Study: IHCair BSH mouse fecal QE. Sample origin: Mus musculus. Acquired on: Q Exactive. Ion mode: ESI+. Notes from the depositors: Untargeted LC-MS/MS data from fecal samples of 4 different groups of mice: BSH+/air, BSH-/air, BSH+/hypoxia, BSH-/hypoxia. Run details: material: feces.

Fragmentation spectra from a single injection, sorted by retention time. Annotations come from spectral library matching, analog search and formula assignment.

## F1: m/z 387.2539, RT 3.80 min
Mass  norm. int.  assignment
81.0704  5  C6H9+
109.1019  5  C8H13+
119.0858  8  C9H11+
123.0804  5  C8H11O+
131.0854  5  C10H11+
145.1016  8  C11H13+
157.1014  6  C12H13+
199.1493  6  C15H19+
209.1332  15  C16H17+
223.1489  6  C17H19+
227.1432  9  C16H19O+
315.2113  9  C24H27+ loss of H8O4
323.2377  13  C23H31O+ loss of CH2O2 + H2O
333.2216  21  C24H29O+ loss of 3 H2O
341.2481  7  C23H33O2+ loss of CH2O2
351.2327  31  C24H31O2+ loss of 2 H2O
369.2414  31  C24H33O3+ loss of H2O
387.2538  100  C24H35O4+ precursor
-> Composition C24H35O4+; not identified further. Likely class: Steroids and steroid derivatives. May be an in-source fragment.

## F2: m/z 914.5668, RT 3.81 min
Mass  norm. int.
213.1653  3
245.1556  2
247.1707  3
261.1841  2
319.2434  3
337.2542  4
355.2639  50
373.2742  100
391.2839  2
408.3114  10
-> Not annotated.

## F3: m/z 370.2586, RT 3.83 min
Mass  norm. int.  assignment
93.0700  9  C7H9+
121.1014  7  C9H13+
123.1168  24  C9H15+
133.1015  10  C10H13+
155.0856  9  C12H11+
159.1173  7  C12H15+
197.1330  8  C15H17+
201.1638  22  C15H21+
209.1169  12  C12H17O3+
211.1484  32
243.2115  9  C18H27+
247.1694  19
253.1955  40  C19H25+
271.2057  57  C19H27O+ loss of CH9NO4
289.2164  22  C19H29O2+ loss of CH7NO3
299.2009  24  C20H27O2+ loss of H9NO3
317.2117  100  C20H29O3+ loss of 2 H2O + NH3
335.2229  17  C20H31O4+ loss of H2O + NH3
-> C20H36NO5+; most likely C20H32O5 as [M+NH4]+. No structure assigned.

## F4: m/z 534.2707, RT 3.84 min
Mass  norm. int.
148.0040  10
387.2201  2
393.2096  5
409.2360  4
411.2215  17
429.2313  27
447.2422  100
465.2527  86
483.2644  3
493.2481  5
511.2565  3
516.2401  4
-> Not annotated.

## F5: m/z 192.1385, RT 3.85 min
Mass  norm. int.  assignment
91.0543  2
100.0759  6  C5H10NO+ loss of C7H8
110.0090  3
119.0494  100  C8H7O+ loss of C4H11N
128.0195  10
192.1386  91  C12H18NO+ precursor
-> Composition C12H18NO+; not identified further. Likely class: Benzene and substituted derivatives.

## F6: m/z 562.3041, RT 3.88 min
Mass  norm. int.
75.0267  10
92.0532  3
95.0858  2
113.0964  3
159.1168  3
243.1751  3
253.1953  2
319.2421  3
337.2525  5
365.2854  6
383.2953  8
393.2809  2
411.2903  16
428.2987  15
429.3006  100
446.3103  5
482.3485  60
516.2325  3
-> No annotation.

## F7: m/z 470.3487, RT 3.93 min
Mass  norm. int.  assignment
95.0857  7  C7H11+
107.0857  11  C8H11+
133.1014  10  C10H13+
145.1015  8  C11H13+
159.1172  9  C12H15+
177.1275  8  C12H17O+
185.1330  10  C14H17+
187.1487  9  C14H19+
211.1487  9  C16H19+
225.1646  8  C17H21+
247.1700  12  C16H23O2+
257.1906  10  C18H25O+
261.1852  15
355.2638  17  C24H35O2+
363.2690  21
381.2795  93  C26H37O2+ loss of H11NO4
399.2900  100  C26H39O3+ loss of H9NO3
417.3007  52  C26H41O4+ loss of 2 H2O + NH3
-> C26H48NO6+; most likely C26H44O6 as [M+NH4]+. No structure assigned. Likely class: Steroids and steroid derivatives.
Possible structures for C26H44O6 [M+NH4]+ (probability): CCC1C(O)C2C(CC(O)C3(C)C2CC(O)C3C(C)CCC(=O)O)C2(C)CCC(O)CC12 (10%); CCC1C(O)C2C(CC(O)C3(C)C(CCC(CO)C(=O)O)CCC23)C2(C)CCC(O)CC12 (3%); CCC1C(O)C2C(CC(O)C3(C)C(C(C)CC(O)C(=O)O)CCC23)C2(C)CCC(O)CC12 (3%); CC(O)C1C(O)C2C(CC(O)C3(C)C(C(C)CCC(=O)O)CCC23)C2(C)CCC(O)CC12 (in silico) (3%); something else (81%)

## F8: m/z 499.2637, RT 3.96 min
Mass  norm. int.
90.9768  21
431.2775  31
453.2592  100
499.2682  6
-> No confident match or formula.

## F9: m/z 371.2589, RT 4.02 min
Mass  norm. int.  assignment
107.0856  11  C8H11+
145.1013  10  C11H13+
147.1174  11  C11H15+
157.1015  14  C12H13+
159.1171  12  C12H15+
183.1169  10  C14H15+
197.1328  17  C15H17+
199.1478  18  C15H19+
211.1479  10  C16H19+
213.1640  22  C16H21+
227.1437  13  C16H19O+
289.1216  12
307.2429  12  C23H31+ loss of CH2O2 + H2O
317.2267  9  C24H29+ loss of 3 H2O
325.2541  18  C23H33O+ loss of CH2O2
335.2363  20  C24H31O+ loss of 2 H2O
353.2479  100  C24H33O2+ loss of H2O
371.2587  81  C24H35O3+ precursor
-> Composition C24H35O3+; not identified further. Likely class: Steroids and steroid derivatives. May be an in-source fragment.

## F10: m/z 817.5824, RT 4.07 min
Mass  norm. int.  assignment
81.0703  4
95.0857  4
105.0700  7  C8H9+
133.1015  5  C10H13+
135.1174  4  C10H15+
145.1016  6  C11H13+
147.1171  8  C11H15+
149.1329  3
159.1171  17  C12H15+
161.1328  6  C12H17+
173.1329  5  C13H17+
199.1483  5  C15H19+
213.1643  6  C16H21+
319.2428  6  C24H31+
337.2534  17  C24H33O+
355.2638  100  C24H35O2+
373.2742  57  C24H37O3+
391.2849  15  C24H39O4+
-> Composition C48H81O10+; not identified further. Likely class: Steroids and steroid derivatives.
Possible structures for C24H40O5 [2M+H]+ (probability): Muricholic acid, CC(CCC(=O)O)C1CCC2C3C(O)C(O)C4CC(O)CCC4(C)C3CCC12C (30%); something else (70%)

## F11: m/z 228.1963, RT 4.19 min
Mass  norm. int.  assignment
81.0701  39  C6H9+
83.0857  38  C6H11+
93.0700  13  C7H9+
95.0856  100  C7H11+
97.1013  28  C7H13+
107.0857  8  C8H11+
109.1013  65  C8H13+
111.0804  8  C7H11O+
119.0856  21  C9H11+
133.1013  23  C10H13+ loss of C3H13NO2
137.0962  10
147.1170  15  C11H15+ loss of C2H11NO2
151.1482  14  C11H19+ loss of C2H7NO2
175.1484  78  C13H19+ loss of 2 H2O + NH3
185.1034  13
193.1586  30  C13H21O+ loss of H2O + NH3
211.1696  13  C13H23O2+ loss of NH3
228.1962  15  C13H26NO2+ precursor
-> Composition C13H26NO2+; not identified further. Likely class: Fatty Acyls.

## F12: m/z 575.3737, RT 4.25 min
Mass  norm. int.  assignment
81.0700  4  C6H9+
126.0221  33
145.1010  15  C11H13+
159.1172  15  C12H15+
171.1173  5  C13H15+
173.1318  6  C13H17+
185.1311  5
199.1489  6  C15H19+
213.1640  6  C16H21+
227.1800  5  C17H23+
241.1958  5  C18H25+
250.1112  9
253.1954  12  C19H25+
269.1909  5
361.2889  4
379.3001  34
504.3147  100  C29H46NO4S+ loss of H9NO3
522.3253  70  C29H48NO5S+ loss of 2 H2O + NH3
-> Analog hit: trihydroxycholestanoic acid | CC(CCCC(C)C1CCC2C3C(O)CC4CC(O)CCC4(C)C3CC(O)C12C)C(=O)O | [M+NH4]+ | delta +107.0041 | +C2H5NO2S. Formula C29H51NO7S, [M+NH4]+. Most simply taurine added as an amide, position undetermined. The formula is firmer than the structure.

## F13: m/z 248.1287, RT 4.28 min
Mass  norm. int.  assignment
202.0866  20  C12H12NO2+ loss of C2H6O
204.0658  27  C11H10NO3+ loss of C3H8
205.0737  4
219.0895  11  C12H13NO3+•
220.0967  4
233.1051  100  C13H15NO3+•
248.1285  76  C14H18NO3+ precursor
-> C14H18NO3+; most likely C14H17NO3 as [M+H]+. No structure assigned.

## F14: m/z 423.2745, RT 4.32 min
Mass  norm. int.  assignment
81.0702  8  C6H9+
93.0701  12  C7H9+
95.0858  15  C7H11+
105.0699  6  C8H9+
107.0858  7  C8H11+
133.1014  7  C10H13+
135.1168  6  C10H15+
145.1017  8  C11H13+
147.1169  8  C11H15+
159.1170  7  C12H15+
323.2378  12  C23H31O+
333.2224  6  C24H29O+ loss of H10O5
341.2479  23  C23H33O2+ loss of CH6O4
351.2323  14  C24H31O2+ loss of H8O4
359.2574  6  C23H35O3+ loss of CH2O2 + H2O
369.2437  9  C24H33O3+ loss of 3 H2O
405.2641  100  C24H37O5+ loss of H2O
423.2751  11  C24H39O6+ precursor
-> C24H39O6+; most likely C24H38O6 as [M+H]+. No structure assigned.

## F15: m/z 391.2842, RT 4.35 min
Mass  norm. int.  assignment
105.0700  10  C8H9+
107.0856  11  C8H11+
119.0856  9  C9H11+
121.1012  7  C9H13+
133.1012  12  C10H13+
145.1013  10  C11H13+
147.1170  17  C11H15+
149.0235  50  C8H5O3+
159.1171  13  C12H15+
161.1326  22  C12H17+
207.1381  10  C13H19O2+
213.1640  17  C16H21+
231.1746  18  C16H23O+
247.1693  8  C16H23O2+
261.1854  8  C17H25O2+
337.2528  10  C24H33O+ loss of 3 H2O
355.2635  100  C24H35O2+ loss of 2 H2O
373.2741  35  C24H37O3+ loss of H2O
-> Composition C24H39O4+; not identified further. Likely class: Steroids and steroid derivatives.

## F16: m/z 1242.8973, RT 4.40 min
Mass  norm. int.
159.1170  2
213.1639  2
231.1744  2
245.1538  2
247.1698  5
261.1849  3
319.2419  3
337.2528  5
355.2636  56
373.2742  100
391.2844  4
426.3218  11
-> Unassigned.

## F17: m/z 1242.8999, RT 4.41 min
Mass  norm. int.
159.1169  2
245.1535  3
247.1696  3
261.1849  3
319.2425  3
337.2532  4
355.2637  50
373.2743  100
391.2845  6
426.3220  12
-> Not annotated.

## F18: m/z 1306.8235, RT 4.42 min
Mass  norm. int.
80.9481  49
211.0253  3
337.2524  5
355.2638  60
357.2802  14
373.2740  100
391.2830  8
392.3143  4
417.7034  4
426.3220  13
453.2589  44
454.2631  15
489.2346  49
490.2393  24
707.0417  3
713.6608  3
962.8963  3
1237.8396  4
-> No annotation.

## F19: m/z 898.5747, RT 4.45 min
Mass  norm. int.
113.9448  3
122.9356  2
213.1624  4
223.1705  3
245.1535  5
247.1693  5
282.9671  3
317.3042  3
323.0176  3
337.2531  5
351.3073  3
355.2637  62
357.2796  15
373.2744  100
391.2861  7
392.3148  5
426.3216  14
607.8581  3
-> No annotation.

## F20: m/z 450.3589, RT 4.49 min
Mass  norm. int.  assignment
81.0702  8  C6H9+
95.0859  9  C7H11+
109.1013  10  C8H13+
121.1014  7  C9H13+
133.1011  6  C10H13+
135.1167  8  C10H15+
147.1171  10  C11H15+
149.1328  7  C11H17+
161.1324  8  C12H17+
175.1484  10  C13H19+
189.1633  9  C14H21+
201.1637  10  C15H21+
203.1800  7  C15H23+
215.1801  11  C16H23+
243.2108  7  C18H27+
305.2118  6  C19H29O3+
397.3095  15  C27H41O2+ loss of 2 H2O + NH3
415.3211  100  C27H43O3+ loss of H2O + NH3
-> Composition C27H48NO4+; not identified further. Likely class: Steroids and steroid derivatives.

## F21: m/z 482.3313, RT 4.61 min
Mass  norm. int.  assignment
75.0267  90  C3H7S+
92.0529  19  C3H10NS+
147.1175  7  C11H15+
159.1178  8  C12H15+
161.1336  5  C12H17+
174.0948  17  C8H16NOS+
199.1490  8  C15H19+
209.1330  16  C16H17+
213.1638  13  C16H21+
227.1427  11  C16H19O+
227.1809  9
231.1748  5
241.1965  6  C18H25+
319.2431  20  C24H31+
337.2534  46  C24H33O+
380.2981  6  C23H42NOS+
428.2992  100  C27H42NOS+ loss of 3 H2O
446.3091  41  C27H44NO2S+ loss of 2 H2O
-> Level 3: related to the [M+H]+ ion of Met-CA, CSCCC(NC(=O)CCC(C)C1CCC2C3C(O)CC4CC(O)CCC4(C)C3CC(O)C12C)C(=O)O, with -C2H2O2 (-58.0055 Da). Ion C27H48NO4S+, neutral C27H47NO4S. Treat the relationship as a lead only.

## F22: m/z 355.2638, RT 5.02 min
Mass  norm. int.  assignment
81.0700  5  C6H9+
107.0857  4  C8H11+
109.1012  6  C8H13+
133.1013  4
145.1014  50  C11H13+
147.1164  10  C11H15+
149.1326  19  C11H17+
159.1171  10  C12H15+
199.1485  13  C15H19+
201.1636  4  C15H21+
213.1642  10  C16H21+
215.1798  7  C16H23+
227.1794  5  C17H23+
245.1535  6  C16H21O2+
259.1701  5  C17H23O2+ loss of C7H12
309.2580  100  C23H33+ loss of CH2O2
337.2524  14  C24H33O+ loss of H2O
355.2636  77  C24H35O2+ precursor
-> Composition C24H35O2+; not identified further. Likely class: Steroids and steroid derivatives. May be an in-source fragment.

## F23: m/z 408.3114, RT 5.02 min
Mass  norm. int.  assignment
145.1014  31  C11H13+
147.1169  5  C11H15+
149.1327  10  C11H17+
159.1171  4  C12H15+
161.1327  4  C12H17+
199.1484  7  C15H19+
201.1641  6  C15H21+
213.1640  6  C16H21+
215.1797  9  C16H23+
227.1795  6
245.1536  5
255.1748  4
309.2580  100  C23H33+ loss of CH9NO4
319.2423  8
337.2530  27  C24H33O+ loss of H9NO3
355.2637  75  C24H35O2+ loss of 2 H2O + NH3
373.2743  71  C24H37O3+ loss of H2O + NH3
391.2847  21  C24H39O4+ loss of NH3
-> [M+NH4]+ of C24H38O4. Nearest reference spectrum 12-Ketolithocholic acid, CC(CCC(=O)O)C1CCC2C3CCC4CC(O)CCC4(C)C3CC(=O)C12C; the fit is partial, so an isomer is as likely. Class: Steroids and steroid derivatives.

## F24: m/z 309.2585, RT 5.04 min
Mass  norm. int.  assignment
81.0700  3  C6H9+
93.0702  3  C7H9+
95.0858  3  C7H11+
105.0701  3  C8H9+
107.0857  5  C8H11+
121.1013  4  C9H13+
145.1014  41  C11H13+
147.1165  4  C11H15+
149.1328  10  C11H17+
159.1176  5  C12H15+
161.1329  3  C12H17+
187.1490  3  C14H19+
199.1483  9  C15H19+
201.1639  8  C15H21+
213.1640  4  C16H21+ loss of C7H12
215.1799  9  C16H23+ loss of C7H10
227.1786  7  C17H23+ loss of C6H10
309.2583  100  C23H33+ precursor
-> Composition C23H33+; not identified further. May be an in-source fragment.

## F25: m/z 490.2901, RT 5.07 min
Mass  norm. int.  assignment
86.0967  15  C5H12N+
104.1071  100  C5H14NO+
146.9818  17  C2H5NaO4P+
285.2428  12  C17H33O3+
431.2174  65  C19H37NaO7P+ loss of C3H9N
490.2909  20  C22H46NNaO7P+ precursor
-> [M+Na]+ of LPC 14:0, C22H46NO7P; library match, given at the level the spectrum supports. The spectrum gives chain length, not branching or attachment site. (lysophosphatidylcholine)

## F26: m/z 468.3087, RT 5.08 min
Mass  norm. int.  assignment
86.0966  15  C5H12N+
104.1071  86  C5H14NO+
125.0000  6  C2H6O4P+
184.0735  100  C5H15NO4P+
285.2429  4
450.2981  9  C22H45NO6P+ loss of H2O
468.3090  23  C22H47NO7P+ precursor
-> [M+H]+ of LPC 14:0, C22H46NO7P (rule-based lipid annotation).

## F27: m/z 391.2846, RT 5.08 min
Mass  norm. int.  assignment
107.0856  5  C8H11+
145.1013  40  C11H13+
147.1170  7  C11H15+
149.0235  10
149.1327  15  C11H17+
159.1171  6  C12H15+
161.1326  5  C12H17+
199.1483  9  C15H19+
201.1640  8  C15H21+
213.1639  8  C16H21+
215.1798  11  C16H23+
227.1794  6  C17H23+
245.1536  6  C16H21O2+
309.2580  100  C23H33+ loss of CH6O4
319.2423  10  C24H31+ loss of H8O4
337.2530  23  C24H33O+ loss of 3 H2O
355.2637  60  C24H35O2+ loss of 2 H2O
373.2741  28  C24H37O3+ loss of H2O
-> Neutral formula C24H38O4 ([M+H]+); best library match 12-Ketolithocholic acid, SMILES C1CC(C(C)CCC(=O)O)C2(C)C(=O)CC3C(CCC4CC(O)CCC43C)C12. Belongs to Lipids and lipid-like molecules > Steroids and steroid derivatives. May be an in-source fragment of F23.

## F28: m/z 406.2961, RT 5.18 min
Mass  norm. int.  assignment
107.0858  2
145.1014  9  C11H13+
147.1170  23  C11H15+
159.1170  3
161.1333  4
165.1278  4
199.1482  3
211.1480  4
213.1643  4
229.1587  2
243.1387  2
307.2422  9  C23H31+ loss of CH9NO4
325.2530  72  C23H33O+ loss of CH7NO3
335.2381  9  C24H31O+ loss of H9NO3
353.2483  20  C24H33O2+ loss of 2 H2O + NH3
371.2587  100  C24H35O3+ loss of H2O + NH3
389.2694  17  C24H37O4+ loss of NH3
-> Composition C24H40NO4+; not identified further. Likely class: Steroids and steroid derivatives.

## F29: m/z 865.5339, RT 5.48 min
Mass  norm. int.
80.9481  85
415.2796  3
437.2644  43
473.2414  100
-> Not annotated.
